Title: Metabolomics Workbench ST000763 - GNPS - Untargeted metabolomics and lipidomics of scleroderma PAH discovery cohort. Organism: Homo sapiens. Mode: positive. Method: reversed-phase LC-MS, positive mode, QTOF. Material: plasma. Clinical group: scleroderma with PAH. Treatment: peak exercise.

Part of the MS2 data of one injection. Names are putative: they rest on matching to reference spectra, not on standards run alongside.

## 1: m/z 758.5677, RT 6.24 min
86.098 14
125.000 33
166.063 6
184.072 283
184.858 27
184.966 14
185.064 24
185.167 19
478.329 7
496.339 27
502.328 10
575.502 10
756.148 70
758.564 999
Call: phosphatidylcholine; PC 34:2; C42H80NO8P; [M+H]+. Sum composition; the individual chains are not resolved.
Peak formulas, by exact mass: 758.564 precursor; 496.339 C24H51NO7P+; 184.072 C9H12O4+•; 125.000 C2H6O4P+

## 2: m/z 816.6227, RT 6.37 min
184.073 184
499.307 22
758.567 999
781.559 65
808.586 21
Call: Unassigned.

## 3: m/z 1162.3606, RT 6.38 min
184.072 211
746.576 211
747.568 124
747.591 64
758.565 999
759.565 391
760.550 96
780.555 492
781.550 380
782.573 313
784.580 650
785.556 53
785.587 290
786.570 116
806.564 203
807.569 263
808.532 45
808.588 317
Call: Unknown.

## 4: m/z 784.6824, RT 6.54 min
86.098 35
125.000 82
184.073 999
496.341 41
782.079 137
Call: Not annotated.

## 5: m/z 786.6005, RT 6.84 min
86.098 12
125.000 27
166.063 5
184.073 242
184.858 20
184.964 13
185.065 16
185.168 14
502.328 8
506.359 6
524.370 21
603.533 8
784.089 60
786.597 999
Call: Fragments are those of a phosphatidylcholine. Mass fits PC 36:2, C44H84NO8P, as [M+H]+. Sum composition; the individual chains are not resolved.
Peak formulas, by exact mass: 786.597 precursor; 524.370 C26H55NO7P+; 184.073 C5H15NO4P+; 125.000 C2H6O4P+

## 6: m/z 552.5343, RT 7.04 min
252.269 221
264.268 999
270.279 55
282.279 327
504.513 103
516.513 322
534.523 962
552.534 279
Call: [M+H]+ of Cer 18:1;O2/17:0, C35H69NO3 (rule-based lipid annotation).
Peak formulas, by exact mass: 552.534 precursor; 534.523 C35H68NO2+ (loss of H2O); 516.513 C35H66NO+ (loss of 2 H2O); 504.513 C34H66NO+ (loss of CH4O2); 282.279 C18H36NO+; 270.279 C17H36NO+; 264.268 C18H34N+; 252.269 C17H34N+

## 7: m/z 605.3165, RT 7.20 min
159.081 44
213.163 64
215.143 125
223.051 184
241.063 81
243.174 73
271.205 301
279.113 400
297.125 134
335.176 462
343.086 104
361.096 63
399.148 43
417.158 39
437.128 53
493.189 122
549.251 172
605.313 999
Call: [M+H]+ of C33H50O6P2. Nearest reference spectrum Bis (2,4-di-tert-butylphenyl) pentaerythritol diphosphite, CC(C)(C)c1ccc(OP2OCC3(CO2)COP(Oc2ccc(C(C)(C)C)cc2C(C)(C)C)OC3)c(C(C)(C)C)c1; the fit is partial, so an isomer is as likely.
Peak formulas, by exact mass: 605.313 precursor; 271.205 C19H27O+; 243.174 C17H23O+; 223.051 C11H12O3P+; 215.143 C15H19O+; 213.163 C16H21+; 159.081 C11H11O+

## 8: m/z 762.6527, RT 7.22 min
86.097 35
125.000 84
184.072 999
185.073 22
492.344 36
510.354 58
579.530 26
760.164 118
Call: Not annotated.

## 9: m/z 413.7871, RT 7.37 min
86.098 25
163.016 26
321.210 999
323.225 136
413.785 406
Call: Not annotated.

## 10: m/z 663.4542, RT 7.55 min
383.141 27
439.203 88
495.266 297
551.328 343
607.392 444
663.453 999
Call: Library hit: Tris(2,4-di-tert-butylphenyl)phosphate; C42H63O4P; [M+H]+; CC(C)(C)c1ccc(OP(=O)(Oc2ccc(C(C)(C)C)cc2C(C)(C)C)Oc2ccc(C(C)(C)C)cc2C(C)(C)C)c(C(C)(C)C)c1. Isomers are not excluded.
Peak formulas, by exact mass: 663.453 precursor; 607.392 C38H56O4P+ (loss of C4H8); 551.328 C34H48O4P+ (loss of C8H16); 495.266 C30H40O4P+ (loss of C12H24); 439.203 C26H32O4P+; 383.141 C22H24O4P+

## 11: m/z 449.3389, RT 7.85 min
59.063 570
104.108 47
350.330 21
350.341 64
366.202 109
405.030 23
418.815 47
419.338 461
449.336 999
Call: No annotation.
